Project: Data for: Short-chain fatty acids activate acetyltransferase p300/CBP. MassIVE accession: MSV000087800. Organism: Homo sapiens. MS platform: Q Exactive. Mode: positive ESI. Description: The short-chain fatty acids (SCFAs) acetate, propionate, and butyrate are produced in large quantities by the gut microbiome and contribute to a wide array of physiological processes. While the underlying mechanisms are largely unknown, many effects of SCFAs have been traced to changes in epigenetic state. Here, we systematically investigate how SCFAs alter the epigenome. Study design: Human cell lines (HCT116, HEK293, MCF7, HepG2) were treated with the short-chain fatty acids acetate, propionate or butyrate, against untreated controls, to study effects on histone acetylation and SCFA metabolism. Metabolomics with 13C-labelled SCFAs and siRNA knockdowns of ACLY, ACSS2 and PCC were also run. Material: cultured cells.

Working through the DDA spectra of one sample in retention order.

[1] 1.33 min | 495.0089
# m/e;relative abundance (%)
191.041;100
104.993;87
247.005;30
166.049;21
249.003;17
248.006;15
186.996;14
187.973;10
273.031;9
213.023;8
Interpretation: No confident match or formula.

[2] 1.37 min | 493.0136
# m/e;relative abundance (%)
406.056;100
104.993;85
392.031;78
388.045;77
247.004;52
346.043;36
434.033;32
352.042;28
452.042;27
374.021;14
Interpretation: No annotation.

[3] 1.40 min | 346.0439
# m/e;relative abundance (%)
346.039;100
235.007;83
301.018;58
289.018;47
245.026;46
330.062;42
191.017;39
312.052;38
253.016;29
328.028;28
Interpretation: Unknown.

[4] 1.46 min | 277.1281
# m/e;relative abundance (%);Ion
157.050;100;C7H9O4+
133.050;20;C5H9O4+
158.053;11;
129.019;9;C5H5O4+
105.019;6;C3H5O4+
115.039;4;C5H7O3+
139.003;3;
157.015;3;
219.057;3;
185.046;2;
Interpretation: Neutral formula C12H20O7 ([M+H]+); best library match Triethyl citrate, SMILES C(=O)(CC(O)(CC(=O)OCC)C(=O)OCC)OCC. (Organic acids and derivatives / Carboxylic acids and derivatives)

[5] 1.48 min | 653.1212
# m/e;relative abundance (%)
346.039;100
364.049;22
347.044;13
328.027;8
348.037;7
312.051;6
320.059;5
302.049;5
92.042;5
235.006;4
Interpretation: No annotation.

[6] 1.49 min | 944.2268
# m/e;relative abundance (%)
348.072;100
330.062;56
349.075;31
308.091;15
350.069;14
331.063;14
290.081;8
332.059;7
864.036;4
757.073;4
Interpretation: Unassigned.

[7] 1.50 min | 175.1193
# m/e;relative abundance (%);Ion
175.119;100;precursor
70.066;70;C4H8N+
60.057;67;
116.071;60;C5H10NO2+ (piece *CCCC(N)C(=O)O)
158.093;22;C6H12N3O2+ (loss of NH3)
130.098;19;C5H12N3O+ (loss of CH3NO)
98.976;13;
129.103;9;
116.986;7;
112.088;6;C5H10N3+ (loss of CH5NO2)
Interpretation: [M+H]+, C6H14N4O2, N=C(N)NCCCC(N)C(=O)O, Arginine [level 2]. (Organic acids and derivatives / Carboxylic acids and derivatives)

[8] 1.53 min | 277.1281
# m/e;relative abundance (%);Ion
157.050;100;C7H9O4+
133.050;17;C5H9O4+
129.019;8;C5H5O4+
158.053;7;
105.019;5;C3H5O4+
139.003;4;
115.040;4;C5H7O3+
157.015;3;
Interpretation: Triethyl citrate, C12H20O7, [M+H]+, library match (level 2). SMILES CCOC(=O)CC(O)(CC(=O)OCC)C(=O)OCC. Belongs to Organic acids and derivatives > Carboxylic acids and derivatives.

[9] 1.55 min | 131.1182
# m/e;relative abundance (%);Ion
114.092;100;C6H12NO+ (loss of NH3)
72.082;50;C4H10N+ (piece *CCCCN)
84.045;38;
131.119;14;precursor
72.045;11;C3H6NO+ (loss of C3H9N)
86.097;8;C5H12N+ (loss of CH3NO)
84.082;5;C5H10N+ (loss of CH5NO)
115.095;5;
90.056;5;
60.045;3;C2H6NO+ (loss of C4H9N)
Interpretation: [M+H]+ of N-acetylputrescine (C6H14N2O); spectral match. CC(=O)NCCCCN. (Carboximidic acids and derivatives)

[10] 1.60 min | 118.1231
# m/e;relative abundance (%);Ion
72.082;100;C4H10N+ (loss of C2H6O)
118.123;55;precursor
100.113;21;C6H14N+ (loss of H2O)
98.976;5;
73.085;3;
74.097;3;
86.097;3;
56.966;2;
74.061;2;
Interpretation: N,N-Diethylethanolamine, CCN(CC)CCO; C6H15NO, [M+H]+. No standard was run. Class: Organonitrogen compounds. Estimated probability 0.94.
Chance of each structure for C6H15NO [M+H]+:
- 94% N,N-Diethylethanolamine, CCN(CC)CCO
- 6% not listed

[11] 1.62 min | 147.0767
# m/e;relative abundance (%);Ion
84.045;100;C4H6NO+ (loss of CH5NO2)
130.051;62;C5H8NO3+ (loss of NH3)
72.082;29;
102.056;14;C4H8NO2+ (loss of CH3NO)
84.082;9;
112.113;8;
129.139;5;
130.087;5;
101.072;4;C4H9N2O+ (loss of CH2O2)
85.049;4;
Interpretation: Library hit: Glutamine; C5H10N2O3; [M+H]+; N=C(O)CCC(N)C(=O)O. Compound class: Carboxylic acids and derivatives.

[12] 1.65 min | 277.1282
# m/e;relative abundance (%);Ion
157.050;100;C7H9O4+
133.050;20;C5H9O4+
158.053;12;
129.019;10;C5H5O4+
105.019;6;C3H5O4+
139.003;4;
115.040;4;C5H7O3+
219.058;3;
157.015;3;
134.053;2;
Interpretation: Level 2: Triethyl citrate | C12H20O7 | [M+H]+ | CCOC(=O)CC(O)(CC(=O)OCC)C(=O)OCC. Compound class: Carboxylic acids and derivatives.
